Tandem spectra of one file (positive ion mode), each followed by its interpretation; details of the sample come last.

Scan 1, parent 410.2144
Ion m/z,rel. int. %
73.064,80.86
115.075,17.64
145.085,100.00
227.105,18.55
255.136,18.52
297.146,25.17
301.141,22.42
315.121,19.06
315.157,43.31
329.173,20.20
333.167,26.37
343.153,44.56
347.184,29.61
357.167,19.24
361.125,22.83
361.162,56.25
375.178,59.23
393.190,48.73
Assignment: Likely formula C21H28O7 ([M+NH4]+, ion C21H32NO7+). RT = 7.6 min.
Annotated peaks: 73.064 C4H9O+ | 115.075 C6H11O2+ | 145.085 C7H13O3+ | 297.146 C19H21O3+ | 301.141 C18H21O4+ | 315.121 C18H19O5+ (loss of C3H13NO2) | 315.157 C19H23O4+ (loss of C2H9NO3) | 329.173 C20H25O4+ (loss of CH7NO3) | 333.167 C19H25O5+ (loss of C2H7NO2) | 343.153 C20H23O5+ (loss of CH9NO2) | 347.184 C20H27O5+ (loss of CH5NO2) | 357.167 C21H25O5+ (loss of 2 H2O + NH3) | 361.162 C20H25O6+ (loss of CH7NO) | 375.178 C21H27O6+ (loss of H2O + NH3)

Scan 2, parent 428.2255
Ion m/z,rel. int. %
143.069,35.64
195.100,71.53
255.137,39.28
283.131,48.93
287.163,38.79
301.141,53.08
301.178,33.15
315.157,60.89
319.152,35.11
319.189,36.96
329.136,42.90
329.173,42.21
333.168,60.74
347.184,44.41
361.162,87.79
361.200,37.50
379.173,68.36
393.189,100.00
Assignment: Likely formula C21H30O8 ([M+NH4]+, ion C21H34NO8+). RT = 7.6 min.
Annotated peaks: 143.069 C7H11O3+ | 195.100 C11H15O3+ | 283.131 C18H19O3+ | 287.163 C18H23O3+ | 301.141 C18H21O4+ | 301.178 C19H25O3+ | 315.157 C19H23O4+ | 319.152 C18H23O5+ | 319.189 C19H27O4+ | 329.136 C19H21O5+ (loss of C2H13NO3) | 329.173 C20H25O4+ (loss of CH9NO4) | 333.168 C19H25O5+ (loss of C2H9NO3) | 347.184 C20H27O5+ (loss of CH7NO3) | 361.162 C20H25O6+ (loss of CH9NO2) | 379.173 C20H27O7+ (loss of CH7NO) | 393.189 C21H29O7+ (loss of H2O + NH3)

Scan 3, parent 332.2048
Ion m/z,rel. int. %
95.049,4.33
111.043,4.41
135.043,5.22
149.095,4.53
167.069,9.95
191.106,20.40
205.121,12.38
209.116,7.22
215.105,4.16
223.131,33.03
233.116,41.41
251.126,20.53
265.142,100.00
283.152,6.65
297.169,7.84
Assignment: Likely formula C16H26O6 ([M+NH4]+, ion C16H30NO6+). RT = 7.6 min.
Annotated peaks: 95.049 C6H7O+ | 111.043 C6H7O2+ | 135.043 C8H7O2+ | 149.095 C10H13O+ | 167.069 C9H11O3+ | 205.121 C13H17O2+ | 215.105 C14H15O2+ | 223.131 C13H19O3+ | 233.116 C14H17O3+ (loss of C2H13NO3) | 251.126 C14H19O4+ (loss of C2H11NO2) | 265.142 C15H21O4+ (loss of CH9NO2) | 283.152 C15H23O5+ (loss of CH7NO) | 297.169 C16H25O5+ (loss of H2O + NH3)

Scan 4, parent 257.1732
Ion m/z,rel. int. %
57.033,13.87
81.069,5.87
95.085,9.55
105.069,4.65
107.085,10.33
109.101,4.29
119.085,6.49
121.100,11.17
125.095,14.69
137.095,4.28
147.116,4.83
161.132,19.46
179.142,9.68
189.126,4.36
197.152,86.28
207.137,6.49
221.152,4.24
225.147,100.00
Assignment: Likely formula C14H24O4 ([M+H]+, ion C14H25O4+). RT = 7.7 min.
Annotated peaks: 57.033 C3H5O+ | 81.069 C6H9+ | 95.085 C7H11+ | 105.069 C8H9+ | 107.085 C8H11+ | 109.101 C8H13+ | 119.085 C9H11+ | 121.100 C9H13+ | 125.095 C8H13O+ | 137.095 C9H13O+ | 147.116 C11H15+ | 161.132 C12H17+ (loss of C2H8O4) | 179.142 C12H19O+ (loss of C2H6O3) | 189.126 C13H17O+ (loss of CH8O3) | 197.152 C12H21O2+ (loss of C2H4O2) | 207.137 C13H19O2+ (loss of CH6O2) | 221.152 C14H21O2+ (loss of 2 H2O) | 225.147 C13H21O3+ (loss of CH4O)

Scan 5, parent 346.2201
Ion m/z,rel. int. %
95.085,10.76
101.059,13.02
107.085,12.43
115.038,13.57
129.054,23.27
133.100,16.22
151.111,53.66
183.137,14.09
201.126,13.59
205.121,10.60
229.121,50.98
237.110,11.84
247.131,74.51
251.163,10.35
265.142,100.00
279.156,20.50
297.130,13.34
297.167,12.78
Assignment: Likely formula C17H28O6 ([M+NH4]+, ion C17H32NO6+). RT = 7.6 min.
Annotated peaks: 95.085 C7H11+ | 101.059 C5H9O2+ | 107.085 C8H11+ | 115.038 C5H7O3+ | 129.054 C6H9O3+ | 133.100 C10H13+ | 151.111 C10H15O+ | 183.137 C11H19O2+ | 201.126 C14H17O+ | 229.121 C15H17O2+ | 247.131 C15H19O3+ (loss of C2H13NO3) | 251.163 C15H23O3+ (loss of C2H9NO3) | 265.142 C15H21O4+ (loss of C2H11NO2) | 279.156 C16H23O4+ (loss of CH9NO2)

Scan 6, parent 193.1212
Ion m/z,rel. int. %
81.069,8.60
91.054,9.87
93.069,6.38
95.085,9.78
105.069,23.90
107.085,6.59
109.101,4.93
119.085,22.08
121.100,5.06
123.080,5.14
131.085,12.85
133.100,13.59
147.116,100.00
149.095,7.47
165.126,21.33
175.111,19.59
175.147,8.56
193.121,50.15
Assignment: Composition C12H17O2+; not identified further. RT = 7.6 min.
Annotated peaks: 81.069 C6H9+ | 91.054 C7H7+ | 93.069 C7H9+ | 95.085 C7H11+ (loss of C5H6O2) | 105.069 C8H9+ (loss of C4H8O2) | 107.085 C8H11+ (loss of C4H6O2) | 109.101 C8H13+ (loss of C4H4O2) | 119.085 C9H11+ (loss of C3H6O2) | 121.100 C9H13+ (loss of C3H4O2) | 123.080 C8H11O+ (loss of C4H6O) | 131.085 C10H11+ (loss of C2H6O2) | 133.100 C10H13+ (loss of C2H4O2) | 147.116 C11H15+ (loss of CH2O2) | 149.095 C10H13O+ (loss of C2H4O) | 165.126 C11H17O+ (loss of CO) | 175.111 C12H15O+ (loss of H2O) | 193.121 C12H17O2+ precursor

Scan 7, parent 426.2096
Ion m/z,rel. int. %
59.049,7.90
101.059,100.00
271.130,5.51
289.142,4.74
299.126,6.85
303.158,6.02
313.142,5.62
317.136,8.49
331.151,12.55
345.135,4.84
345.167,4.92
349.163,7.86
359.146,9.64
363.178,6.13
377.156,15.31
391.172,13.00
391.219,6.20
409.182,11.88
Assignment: Likely formula C21H28O8 ([M+NH4]+, ion C21H32NO8+). RT = 7.6 min.
Annotated peaks: 59.049 C3H7O+ | 101.059 C5H9O2+ | 289.142 C17H21O4+ | 299.126 C18H19O4+ | 303.158 C18H23O4+ | 313.142 C19H21O4+ | 317.136 C18H21O5+ | 331.151 C19H23O5+ (loss of C2H9NO3) | 345.167 C20H25O5+ (loss of CH7NO3) | 349.163 C19H25O6+ (loss of C2H7NO2) | 359.146 C20H23O6+ (loss of CH9NO2) | 363.178 C20H27O6+ (loss of CH5NO2) | 391.172 C21H27O7+ (loss of H2O + NH3)

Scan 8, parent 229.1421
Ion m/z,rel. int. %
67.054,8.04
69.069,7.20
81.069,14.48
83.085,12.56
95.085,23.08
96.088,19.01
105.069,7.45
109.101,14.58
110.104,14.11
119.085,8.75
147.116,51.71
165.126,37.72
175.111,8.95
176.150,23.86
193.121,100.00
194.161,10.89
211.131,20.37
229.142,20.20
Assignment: Composition C12H21O4+; not identified further. RT = 7.7 min.
Annotated peaks: 67.054 C5H7+ | 69.069 C5H9+ | 81.069 C6H9+ | 83.085 C6H11+ | 95.085 C7H11+ | 105.069 C8H9+ | 109.101 C8H13+ | 119.085 C9H11+ | 147.116 C11H15+ (loss of CH6O4) | 165.126 C11H17O+ (loss of CH2O2 + H2O) | 175.111 C12H15O+ (loss of 3 H2O) | 193.121 C12H17O2+ (loss of 2 H2O) | 211.131 C12H19O3+ (loss of H2O) | 229.142 C12H21O4+ precursor

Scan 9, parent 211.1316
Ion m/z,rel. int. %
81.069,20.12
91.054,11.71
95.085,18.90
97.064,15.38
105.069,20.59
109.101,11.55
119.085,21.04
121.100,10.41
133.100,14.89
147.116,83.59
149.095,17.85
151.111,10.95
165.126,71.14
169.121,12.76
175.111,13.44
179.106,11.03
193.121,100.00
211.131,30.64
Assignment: Composition C12H19O3+; not identified further. RT = 7.7 min.
Annotated peaks: 81.069 C6H9+ | 91.054 C7H7+ | 95.085 C7H11+ | 97.064 C6H9O+ | 105.069 C8H9+ | 109.101 C8H13+ | 119.085 C9H11+ (loss of C3H8O3) | 121.100 C9H13+ (loss of C3H6O3) | 133.100 C10H13+ (loss of C2H6O3) | 147.116 C11H15+ (loss of CH2O2 + H2O) | 149.095 C10H13O+ (loss of C2H6O2) | 151.111 C10H15O+ (loss of C2H4O2) | 165.126 C11H17O+ (loss of CH2O2) | 169.121 C10H17O2+ (loss of C2H2O) | 175.111 C12H15O+ (loss of 2 H2O) | 179.106 C11H15O2+ (loss of CH4O) | 193.121 C12H17O2+ (loss of H2O) | 211.131 C12H19O3+ precursor

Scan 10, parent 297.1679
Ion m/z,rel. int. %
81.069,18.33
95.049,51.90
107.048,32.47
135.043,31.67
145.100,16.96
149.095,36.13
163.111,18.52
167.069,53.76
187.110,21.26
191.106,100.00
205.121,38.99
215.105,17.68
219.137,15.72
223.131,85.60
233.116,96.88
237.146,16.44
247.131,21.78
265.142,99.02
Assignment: Composition C16H25O5+; not identified further. RT = 7.7 min.
Annotated peaks: 81.069 C6H9+ | 95.049 C6H7O+ | 107.048 C7H7O+ | 135.043 C8H7O2+ | 145.100 C11H13+ | 149.095 C10H13O+ | 163.111 C11H15O+ | 167.069 C9H11O3+ | 187.110 C13H15O+ | 191.106 C12H15O2+ | 205.121 C13H17O2+ (loss of C3H8O3) | 215.105 C14H15O2+ (loss of C2H10O3) | 219.137 C14H19O2+ (loss of C2H6O3) | 223.131 C13H19O3+ (loss of C3H6O2) | 233.116 C14H17O3+ (loss of C2H8O2) | 237.146 C14H21O3+ (loss of C2H4O2) | 247.131 C15H19O3+ (loss of CH6O2) | 265.142 C15H21O4+ (loss of CH4O)

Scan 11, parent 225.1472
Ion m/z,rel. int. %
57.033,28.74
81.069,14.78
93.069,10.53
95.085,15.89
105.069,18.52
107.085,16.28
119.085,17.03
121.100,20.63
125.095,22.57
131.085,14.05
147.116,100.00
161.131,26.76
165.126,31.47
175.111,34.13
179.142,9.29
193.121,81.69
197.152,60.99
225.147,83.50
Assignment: Composition C13H21O3+; not identified further. RT = 7.7 min.
Annotated peaks: 57.033 C3H5O+ | 81.069 C6H9+ | 93.069 C7H9+ | 95.085 C7H11+ | 105.069 C8H9+ | 107.085 C8H11+ | 119.085 C9H11+ | 121.100 C9H13+ | 125.095 C8H13O+ | 131.085 C10H11+ (loss of C3H10O3) | 147.116 C11H15+ (loss of C2H6O3) | 161.131 C12H17+ (loss of CH2O2 + H2O) | 165.126 C11H17O+ (loss of C2H4O2) | 175.111 C12H15O+ (loss of CH6O2) | 179.142 C12H19O+ (loss of CH2O2) | 193.121 C12H17O2+ (loss of CH4O) | 197.152 C12H21O2+ (loss of CO) | 225.147 C13H21O3+ precursor

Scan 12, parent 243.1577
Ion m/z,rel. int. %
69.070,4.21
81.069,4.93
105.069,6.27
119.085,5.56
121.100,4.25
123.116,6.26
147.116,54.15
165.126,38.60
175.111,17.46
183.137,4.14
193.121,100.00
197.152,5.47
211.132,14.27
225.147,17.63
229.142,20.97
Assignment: Level 3: related to the [M+H]+ ion of Methyl jasmonate, CCC=CCC1C(=O)CCC1CC(=O)OC, with +H2O (+18.0106 Da). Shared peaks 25, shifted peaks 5. Ion formula C13H23O4+. The formula is firmer than the structure. RT = 7.6 min.
Annotated peaks: 69.070 C5H9+ | 81.069 C6H9+ | 105.069 C8H9+ | 119.085 C9H11+ | 121.100 C9H13+ | 123.116 C9H15+ | 147.116 C11H15+ (loss of C2H8O4) | 165.126 C11H17O+ (loss of C2H6O3) | 175.111 C12H15O+ (loss of CH8O3) | 183.137 C11H19O2+ (loss of C2H4O2) | 193.121 C12H17O2+ (loss of CH6O2) | 211.132 C12H19O3+ (loss of CH4O) | 225.147 C13H21O3+ (loss of H2O)

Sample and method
Source given for the study: environmental samples
Study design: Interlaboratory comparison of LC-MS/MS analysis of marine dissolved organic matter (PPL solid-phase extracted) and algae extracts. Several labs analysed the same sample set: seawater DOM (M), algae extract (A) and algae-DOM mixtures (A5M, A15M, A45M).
Sample: extract: PPL solid-phase extraction; material: marine dissolved organic matter, PPL extract; method: laboratory 30
Dataset: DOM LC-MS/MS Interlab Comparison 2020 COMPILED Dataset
